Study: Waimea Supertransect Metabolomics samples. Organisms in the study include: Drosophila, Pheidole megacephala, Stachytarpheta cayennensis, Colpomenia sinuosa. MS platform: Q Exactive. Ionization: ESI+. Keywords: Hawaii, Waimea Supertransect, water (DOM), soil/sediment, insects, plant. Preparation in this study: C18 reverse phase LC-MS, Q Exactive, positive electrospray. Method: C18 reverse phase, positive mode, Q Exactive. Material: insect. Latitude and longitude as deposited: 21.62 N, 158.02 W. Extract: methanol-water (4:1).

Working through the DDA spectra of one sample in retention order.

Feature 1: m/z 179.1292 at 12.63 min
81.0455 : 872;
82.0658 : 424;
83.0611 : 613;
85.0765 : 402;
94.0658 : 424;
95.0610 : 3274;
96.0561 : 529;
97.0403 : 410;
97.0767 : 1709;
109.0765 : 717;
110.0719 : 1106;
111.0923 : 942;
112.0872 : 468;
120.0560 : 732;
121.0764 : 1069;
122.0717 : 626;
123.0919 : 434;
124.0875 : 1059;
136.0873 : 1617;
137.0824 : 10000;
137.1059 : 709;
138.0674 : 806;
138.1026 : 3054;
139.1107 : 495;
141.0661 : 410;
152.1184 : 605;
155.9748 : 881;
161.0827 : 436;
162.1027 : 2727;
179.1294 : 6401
The ion is C9H15N4+. Estimated probability 0.99.
Assigned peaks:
  179.1294 precursor
  162.1027 C9H12N3+
  152.1184 C8H14N3+
  138.1026 C7H12N3+
  137.0824 C6H9N4+
  136.0873 C7H10N3+
  124.0875 C6H10N3+
  123.0919 C7H11N2+
  122.0717 C6H8N3+
  121.0764 C7H9N2+
  120.0560 C6H6N3+
  112.0872 C5H10N3+
  111.0923 C6H11N2+
  110.0719 C5H8N3+
  109.0765 C6H9N2+
  97.0767 C5H9N2+
  96.0561 C4H6N3+
  95.0610 C5H7N2+
  94.0658 C6H8N+
  85.0765 C4H9N2+
  83.0611 C4H7N2+
  82.0658 C5H8N+
  81.0455 C4H5N2+

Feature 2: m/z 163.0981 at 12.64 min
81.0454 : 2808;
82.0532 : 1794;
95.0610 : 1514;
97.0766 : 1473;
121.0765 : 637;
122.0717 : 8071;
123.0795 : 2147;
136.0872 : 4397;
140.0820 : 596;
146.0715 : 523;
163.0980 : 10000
The ion is C8H11N4+. Estimated probability 1.00.
Assigned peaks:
  163.0980 precursor
  146.0715 C8H8N3+
  136.0872 C7H10N3+
  123.0795 C6H9N3+•
  122.0717 C6H8N3+
  121.0765 C7H9N2+
  97.0766 C5H9N2+
  95.0610 C5H7N2+
  81.0454 C4H5N2+

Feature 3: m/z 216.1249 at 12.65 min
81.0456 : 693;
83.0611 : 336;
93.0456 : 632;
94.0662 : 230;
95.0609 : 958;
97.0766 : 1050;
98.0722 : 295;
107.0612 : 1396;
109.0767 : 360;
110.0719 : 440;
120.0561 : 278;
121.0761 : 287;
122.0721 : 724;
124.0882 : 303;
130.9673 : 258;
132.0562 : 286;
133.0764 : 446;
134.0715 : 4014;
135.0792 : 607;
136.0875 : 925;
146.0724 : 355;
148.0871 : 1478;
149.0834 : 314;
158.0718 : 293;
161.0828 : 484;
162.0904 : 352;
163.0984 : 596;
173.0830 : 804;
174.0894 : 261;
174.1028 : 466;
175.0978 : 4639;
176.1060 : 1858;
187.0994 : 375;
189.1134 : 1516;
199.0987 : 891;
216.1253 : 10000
The ion is C11H14N5+. Estimated probability 1.00.
Assigned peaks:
  216.1253 precursor
  199.0987 C11H11N4+
  189.1134 C10H13N4+
  187.0994 C10H11N4+
  176.1060 C9H12N4+•
  175.0978 C9H11N4+
  174.1028 C10H12N3+
  173.0830 C9H9N4+
  163.0984 C8H11N4+
  161.0828 C8H9N4+
  158.0718 C9H8N3+
  149.0834 C7H9N4+
  148.0871 C8H10N3+
  146.0724 C8H8N3+
  136.0875 C7H10N3+
  135.0792 C7H9N3+•
  134.0715 C7H8N3+
  133.0764 C8H9N2+
  132.0562 C7H6N3+
  124.0882 C6H10N3+
  122.0721 C6H8N3+
  121.0761 C7H9N2+
  120.0561 C6H6N3+
  110.0719 C5H8N3+
  109.0767 C6H9N2+
  107.0612 C6H7N2+
  98.0722 C4H8N3+
  97.0766 C5H9N2+
  95.0609 C5H7N2+
  94.0662 C6H8N+
  93.0456 C5H5N2+
  83.0611 C4H7N2+
  81.0456 C4H5N2+

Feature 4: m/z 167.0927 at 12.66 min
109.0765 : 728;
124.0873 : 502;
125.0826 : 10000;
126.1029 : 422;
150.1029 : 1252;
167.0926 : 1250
Likely formula C7H10N4O ([M+H]+, ion C7H11N4O+). Likely class: Organonitrogen compounds. Estimated probability 0.90.
Chance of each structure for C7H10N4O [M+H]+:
  0.09 CC(=O)Nc1nc(C)nc(C)n1 (in silico)
  0.05 CC(=O)Nc1nnc(C)c(C)n1 (in silico)
  0.04 N-(4-amino-2-methylpyrimidin-5-yl)acetamide, CC(=O)Nc1cnc(C)nc1N
  0.82 other
Assigned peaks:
  167.0926 precursor
  125.0826 C5H9N4+
  124.0873 C6H10N3+
  109.0765 C6H9N2+

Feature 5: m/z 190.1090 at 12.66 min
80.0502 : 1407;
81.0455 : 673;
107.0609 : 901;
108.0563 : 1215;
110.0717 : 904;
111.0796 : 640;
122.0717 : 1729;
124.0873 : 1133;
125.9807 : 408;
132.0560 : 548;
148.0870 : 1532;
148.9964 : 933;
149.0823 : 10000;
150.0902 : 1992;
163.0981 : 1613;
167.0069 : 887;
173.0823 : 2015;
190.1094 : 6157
The ion is C9H12N5+. Estimated probability 0.99.
Assigned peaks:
  190.1094 precursor
  173.0823 C9H9N4+
  163.0981 C8H11N4+
  150.0902 C7H10N4+•
  149.0823 C7H9N4+
  148.0870 C8H10N3+
  132.0560 C7H6N3+
  124.0873 C6H10N3+
  122.0717 C6H8N3+
  110.0717 C5H8N3+
  108.0563 C5H6N3+
  107.0609 C6H7N2+
  81.0455 C4H5N2+
  80.0502 C5H6N+

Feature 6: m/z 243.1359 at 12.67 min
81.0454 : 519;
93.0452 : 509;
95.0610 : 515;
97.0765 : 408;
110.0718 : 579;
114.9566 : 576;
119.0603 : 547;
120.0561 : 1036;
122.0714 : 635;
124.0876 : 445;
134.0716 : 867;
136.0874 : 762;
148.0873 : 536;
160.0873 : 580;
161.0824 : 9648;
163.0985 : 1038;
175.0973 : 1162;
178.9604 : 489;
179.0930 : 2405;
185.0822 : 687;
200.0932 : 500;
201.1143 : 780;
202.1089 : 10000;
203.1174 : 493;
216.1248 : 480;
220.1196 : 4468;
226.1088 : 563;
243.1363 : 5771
The ion is C12H15N6+. This ion alone may not settle the call. Estimated probability 0.97.
Assigned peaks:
  243.1363 precursor
  216.1248 C11H14N5+
  202.1089 C10H12N5+
  201.1143 C11H13N4+
  200.0932 C10H10N5+
  185.0822 C10H9N4+
  163.0985 C8H11N4+
  161.0824 C8H9N4+
  160.0873 C9H10N3+
  148.0873 C8H10N3+
  136.0874 C7H10N3+
  134.0716 C7H8N3+
  124.0876 C6H10N3+
  122.0714 C6H8N3+
  120.0561 C6H6N3+
  119.0603 C7H7N2+
  110.0718 C5H8N3+
  97.0765 C5H9N2+
  95.0610 C5H7N2+
  93.0452 C5H5N2+
  81.0454 C4H5N2+

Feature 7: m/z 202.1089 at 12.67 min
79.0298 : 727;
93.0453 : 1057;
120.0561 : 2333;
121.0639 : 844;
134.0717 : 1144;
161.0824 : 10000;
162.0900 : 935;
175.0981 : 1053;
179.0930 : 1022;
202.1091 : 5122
The ion is C10H12N5+. Estimated probability 0.99.
Assigned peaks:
  202.1091 precursor
  175.0981 C9H11N4+
  161.0824 C8H9N4+
  134.0717 C7H8N3+
  120.0561 C6H6N3+
  93.0453 C5H5N2+
  79.0298 C4H3N2+

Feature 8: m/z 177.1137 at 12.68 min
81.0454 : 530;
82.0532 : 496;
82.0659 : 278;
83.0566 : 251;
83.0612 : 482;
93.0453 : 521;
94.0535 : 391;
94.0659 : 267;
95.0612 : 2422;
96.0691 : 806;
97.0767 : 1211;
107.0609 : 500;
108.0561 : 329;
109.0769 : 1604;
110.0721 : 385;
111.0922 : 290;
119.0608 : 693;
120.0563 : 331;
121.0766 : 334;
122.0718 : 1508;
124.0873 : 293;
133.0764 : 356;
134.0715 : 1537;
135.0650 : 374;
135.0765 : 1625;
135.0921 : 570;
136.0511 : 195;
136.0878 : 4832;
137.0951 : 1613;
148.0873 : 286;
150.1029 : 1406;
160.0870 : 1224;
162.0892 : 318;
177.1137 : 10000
The ion is C9H13N4+. Estimated probability 1.00.
Assigned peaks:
  177.1137 precursor
  160.0870 C9H10N3+
  150.1029 C8H12N3+
  148.0873 C8H10N3+
  137.0951 C7H11N3+•
  136.0878 C7H10N3+
  135.0921 C8H11N2+
  134.0715 C7H8N3+
  133.0764 C8H9N2+
  124.0873 C6H10N3+
  122.0718 C6H8N3+
  121.0766 C7H9N2+
  120.0563 C6H6N3+
  119.0608 C7H7N2+
  111.0922 C6H11N2+
  110.0721 C5H8N3+
  109.0769 C6H9N2+
  108.0561 C5H6N3+
  107.0609 C6H7N2+
  97.0767 C5H9N2+
  95.0612 C5H7N2+
  94.0659 C6H8N+
  93.0453 C5H5N2+
  83.0612 C4H7N2+
  82.0659 C5H8N+
  81.0454 C4H5N2+

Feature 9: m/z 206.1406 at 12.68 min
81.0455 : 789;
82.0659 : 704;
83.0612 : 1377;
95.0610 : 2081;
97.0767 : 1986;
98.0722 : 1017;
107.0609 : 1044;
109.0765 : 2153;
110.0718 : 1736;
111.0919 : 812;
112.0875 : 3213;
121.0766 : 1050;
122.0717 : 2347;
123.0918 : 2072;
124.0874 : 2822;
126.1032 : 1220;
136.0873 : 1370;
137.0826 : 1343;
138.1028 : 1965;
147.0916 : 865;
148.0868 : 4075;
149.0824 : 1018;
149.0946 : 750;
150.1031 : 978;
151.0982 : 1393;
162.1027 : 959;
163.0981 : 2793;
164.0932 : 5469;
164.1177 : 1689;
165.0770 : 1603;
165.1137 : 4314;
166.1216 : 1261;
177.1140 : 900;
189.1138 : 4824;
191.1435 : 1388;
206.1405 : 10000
The ion is C10H16N5+. Estimated probability 0.97.
Assigned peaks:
  206.1405 precursor
  189.1138 C10H13N4+
  166.1216 C8H14N4+•
  165.1137 C8H13N4+
  164.0932 C7H10N5+
  163.0981 C8H11N4+
  162.1027 C9H12N3+
  151.0982 C7H11N4+
  150.1031 C8H12N3+
  149.0946 C8H11N3+•
  149.0824 C7H9N4+
  148.0868 C8H10N3+
  147.0916 C9H11N2+
  138.1028 C7H12N3+
  137.0826 C6H9N4+
  136.0873 C7H10N3+
  126.1032 C6H12N3+
  124.0874 C6H10N3+
  123.0918 C7H11N2+
  122.0717 C6H8N3+
  121.0766 C7H9N2+
  112.0875 C5H10N3+
  111.0919 C6H11N2+
  110.0718 C5H8N3+
  109.0765 C6H9N2+
  107.0609 C6H7N2+
  98.0722 C4H8N3+
  97.0767 C5H9N2+
  95.0610 C5H7N2+
  83.0612 C4H7N2+
  82.0659 C5H8N+
  81.0455 C4H5N2+

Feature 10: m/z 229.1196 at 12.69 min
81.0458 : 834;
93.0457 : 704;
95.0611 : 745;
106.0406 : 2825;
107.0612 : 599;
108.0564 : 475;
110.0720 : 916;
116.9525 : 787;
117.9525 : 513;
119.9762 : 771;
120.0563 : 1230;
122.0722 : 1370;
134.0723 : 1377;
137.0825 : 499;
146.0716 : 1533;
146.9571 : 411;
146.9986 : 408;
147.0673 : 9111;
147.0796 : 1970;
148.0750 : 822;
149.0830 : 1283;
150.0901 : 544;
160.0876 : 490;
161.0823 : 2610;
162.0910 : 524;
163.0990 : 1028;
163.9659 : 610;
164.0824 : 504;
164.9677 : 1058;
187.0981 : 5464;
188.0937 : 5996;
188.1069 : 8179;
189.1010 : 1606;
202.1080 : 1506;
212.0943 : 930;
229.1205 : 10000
The ion is C11H13N6+. This ion alone may not settle the call. Estimated probability 0.93.
Assigned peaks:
  229.1205 precursor
  212.0943 C11H10N5+
  188.1069 C10H12N4+•
  188.0937 C9H10N5+
  187.0981 C10H11N4+
  163.0990 C8H11N4+
  161.0823 C8H9N4+
  160.0876 C9H10N3+
  149.0830 C7H9N4+
  147.0796 C8H9N3+•
  147.0673 C7H7N4+
  146.0716 C8H8N3+
  137.0825 C6H9N4+
  134.0723 C7H8N3+
  122.0722 C6H8N3+
  120.0563 C6H6N3+
  110.0720 C5H8N3+
  108.0564 C5H6N3+
  107.0612 C6H7N2+
  106.0406 C5H4N3+
  95.0611 C5H7N2+
  93.0457 C5H5N2+
  81.0458 C4H5N2+

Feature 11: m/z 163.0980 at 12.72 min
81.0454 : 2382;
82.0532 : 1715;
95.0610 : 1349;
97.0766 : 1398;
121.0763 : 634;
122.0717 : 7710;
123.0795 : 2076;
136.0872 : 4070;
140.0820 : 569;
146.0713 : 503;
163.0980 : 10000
The ion is C8H11N4+. Estimated probability 1.00.
Assigned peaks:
  163.0980 precursor
  146.0713 C8H8N3+
  136.0872 C7H10N3+
  123.0795 C6H9N3+•
  122.0717 C6H8N3+
  121.0763 C7H9N2+
  97.0766 C5H9N2+
  95.0610 C5H7N2+
  81.0454 C4H5N2+

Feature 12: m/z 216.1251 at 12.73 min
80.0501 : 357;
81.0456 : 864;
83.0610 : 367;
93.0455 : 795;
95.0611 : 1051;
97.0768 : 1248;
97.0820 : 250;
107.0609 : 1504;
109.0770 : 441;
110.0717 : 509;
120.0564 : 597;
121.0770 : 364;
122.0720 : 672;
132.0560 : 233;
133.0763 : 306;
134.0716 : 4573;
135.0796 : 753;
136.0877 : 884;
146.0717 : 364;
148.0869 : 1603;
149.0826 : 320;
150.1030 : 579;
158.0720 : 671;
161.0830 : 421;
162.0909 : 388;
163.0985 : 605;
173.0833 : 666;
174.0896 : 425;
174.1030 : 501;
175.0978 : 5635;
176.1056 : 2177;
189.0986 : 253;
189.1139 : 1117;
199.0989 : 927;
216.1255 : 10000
The ion is C11H14N5+. Estimated probability 1.00.
Assigned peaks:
  216.1255 precursor
  199.0989 C11H11N4+
  189.1139 C10H13N4+
  176.1056 C9H12N4+•
  175.0978 C9H11N4+
  174.1030 C10H12N3+
  173.0833 C9H9N4+
  163.0985 C8H11N4+
  161.0830 C8H9N4+
  158.0720 C9H8N3+
  150.1030 C8H12N3+
  149.0826 C7H9N4+
  148.0869 C8H10N3+
  146.0717 C8H8N3+
  136.0877 C7H10N3+
  135.0796 C7H9N3+•
  134.0716 C7H8N3+
  133.0763 C8H9N2+
  132.0560 C7H6N3+
  122.0720 C6H8N3+
  121.0770 C7H9N2+
  120.0564 C6H6N3+
  110.0717 C5H8N3+
  109.0770 C6H9N2+
  107.0609 C6H7N2+
  97.0768 C5H9N2+
  95.0611 C5H7N2+
  93.0455 C5H5N2+
  83.0610 C4H7N2+
  81.0456 C4H5N2+
  80.0501 C5H6N+

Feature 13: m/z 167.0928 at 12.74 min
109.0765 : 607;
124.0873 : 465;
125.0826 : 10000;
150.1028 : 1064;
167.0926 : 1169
The ion is C7H11N4O+. Likely class: Organonitrogen compounds. Estimated probability 0.92.
Assigned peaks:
  167.0926 precursor
  125.0826 C5H9N4+
  124.0873 C6H10N3+
  109.0765 C6H9N2+

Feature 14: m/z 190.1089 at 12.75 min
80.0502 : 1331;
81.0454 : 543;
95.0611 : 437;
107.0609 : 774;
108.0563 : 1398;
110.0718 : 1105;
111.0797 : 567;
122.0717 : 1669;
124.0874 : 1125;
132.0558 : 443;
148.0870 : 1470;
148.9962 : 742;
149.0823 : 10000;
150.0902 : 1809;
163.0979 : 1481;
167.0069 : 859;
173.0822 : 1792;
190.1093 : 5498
The ion is C9H12N5+. Estimated probability 0.99.
Assigned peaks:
  190.1093 precursor
  173.0822 C9H9N4+
  163.0979 C8H11N4+
  150.0902 C7H10N4+•
  149.0823 C7H9N4+
  148.0870 C8H10N3+
  132.0558 C7H6N3+
  124.0874 C6H10N3+
  122.0717 C6H8N3+
  110.0718 C5H8N3+
  108.0563 C5H6N3+
  107.0609 C6H7N2+
  95.0611 C5H7N2+
  81.0454 C4H5N2+
  80.0502 C5H6N+

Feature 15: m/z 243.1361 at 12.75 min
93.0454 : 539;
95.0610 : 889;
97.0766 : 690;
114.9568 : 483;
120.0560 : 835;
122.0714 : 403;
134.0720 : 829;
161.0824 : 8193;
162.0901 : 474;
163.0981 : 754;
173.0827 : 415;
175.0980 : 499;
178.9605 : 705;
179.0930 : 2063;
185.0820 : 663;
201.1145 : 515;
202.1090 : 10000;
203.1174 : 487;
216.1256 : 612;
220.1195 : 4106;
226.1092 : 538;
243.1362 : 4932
The ion is C12H15N6+. This ion alone may not settle the call. Estimated probability 0.97.
Assigned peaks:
  243.1362 precursor
  226.1092 C12H12N5+
  216.1256 C11H14N5+
  202.1090 C10H12N5+
  201.1145 C11H13N4+
  175.0980 C9H11N4+
  173.0827 C9H9N4+
  163.0981 C8H11N4+
  161.0824 C8H9N4+
  134.0720 C7H8N3+
  122.0714 C6H8N3+
  120.0560 C6H6N3+
  97.0766 C5H9N2+
  95.0610 C5H7N2+
  93.0454 C5H5N2+

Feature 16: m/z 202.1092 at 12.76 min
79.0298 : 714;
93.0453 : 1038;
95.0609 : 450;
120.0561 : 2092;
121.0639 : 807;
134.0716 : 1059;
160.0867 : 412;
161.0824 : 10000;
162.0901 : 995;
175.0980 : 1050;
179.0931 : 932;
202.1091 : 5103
The ion is C10H12N5+. Estimated probability 0.99.
Assigned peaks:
  202.1091 precursor
  175.0980 C9H11N4+
  161.0824 C8H9N4+
  160.0867 C9H10N3+
  134.0716 C7H8N3+
  120.0561 C6H6N3+
  95.0609 C5H7N2+
  93.0453 C5H5N2+
  79.0298 C4H3N2+

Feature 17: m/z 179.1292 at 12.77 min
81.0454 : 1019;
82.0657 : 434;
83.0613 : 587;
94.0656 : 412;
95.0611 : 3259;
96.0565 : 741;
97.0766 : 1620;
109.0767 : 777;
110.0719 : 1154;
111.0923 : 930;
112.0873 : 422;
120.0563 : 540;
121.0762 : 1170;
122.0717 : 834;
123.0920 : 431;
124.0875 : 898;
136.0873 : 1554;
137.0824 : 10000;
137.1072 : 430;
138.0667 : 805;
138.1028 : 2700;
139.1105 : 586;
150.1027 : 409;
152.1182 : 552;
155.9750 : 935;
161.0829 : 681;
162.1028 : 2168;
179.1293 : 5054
The ion is C9H15N4+. Estimated probability 0.99.
Assigned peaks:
  179.1293 precursor
  162.1028 C9H12N3+
  152.1182 C8H14N3+
  150.1027 C8H12N3+
  138.1028 C7H12N3+
  137.1072 C8H13N2+
  137.0824 C6H9N4+
  136.0873 C7H10N3+
  124.0875 C6H10N3+
  123.0920 C7H11N2+
  122.0717 C6H8N3+
  121.0762 C7H9N2+
  120.0563 C6H6N3+
  112.0873 C5H10N3+
  111.0923 C6H11N2+
  110.0719 C5H8N3+
  109.0767 C6H9N2+
  97.0766 C5H9N2+
  96.0565 C4H6N3+
  95.0611 C5H7N2+
  94.0656 C6H8N+
  83.0613 C4H7N2+
  82.0657 C5H8N+
  81.0454 C4H5N2+

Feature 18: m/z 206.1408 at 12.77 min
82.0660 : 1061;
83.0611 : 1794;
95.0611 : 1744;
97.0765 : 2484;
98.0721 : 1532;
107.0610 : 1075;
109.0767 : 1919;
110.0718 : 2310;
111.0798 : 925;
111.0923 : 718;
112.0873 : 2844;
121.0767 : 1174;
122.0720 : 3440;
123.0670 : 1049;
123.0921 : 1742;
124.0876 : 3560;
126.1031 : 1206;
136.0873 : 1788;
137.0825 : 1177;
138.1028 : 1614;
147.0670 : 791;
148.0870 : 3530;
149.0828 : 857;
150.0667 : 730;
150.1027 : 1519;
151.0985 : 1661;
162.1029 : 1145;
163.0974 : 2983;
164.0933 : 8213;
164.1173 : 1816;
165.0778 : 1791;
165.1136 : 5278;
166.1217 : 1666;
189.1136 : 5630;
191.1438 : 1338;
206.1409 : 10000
The ion is C10H16N5+. Estimated probability 0.97.
Assigned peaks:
  206.1409 precursor
  189.1136 C10H13N4+
  166.1217 C8H14N4+•
  165.1136 C8H13N4+
  164.0933 C7H10N5+
  162.1029 C9H12N3+
  151.0985 C7H11N4+
  150.1027 C8H12N3+
  149.0828 C7H9N4+
  148.0870 C8H10N3+
  147.0670 C7H7N4+
  138.1028 C7H12N3+
  137.0825 C6H9N4+
  136.0873 C7H10N3+
  126.1031 C6H12N3+
  124.0876 C6H10N3+
  123.0921 C7H11N2+
  123.0670 C5H7N4+
  122.0720 C6H8N3+
  121.0767 C7H9N2+
  112.0873 C5H10N3+
  111.0923 C6H11N2+
  110.0718 C5H8N3+
  109.0767 C6H9N2+
  107.0610 C6H7N2+
  98.0721 C4H8N3+
  97.0765 C5H9N2+
  95.0611 C5H7N2+
  83.0611 C4H7N2+
  82.0660 C5H8N+
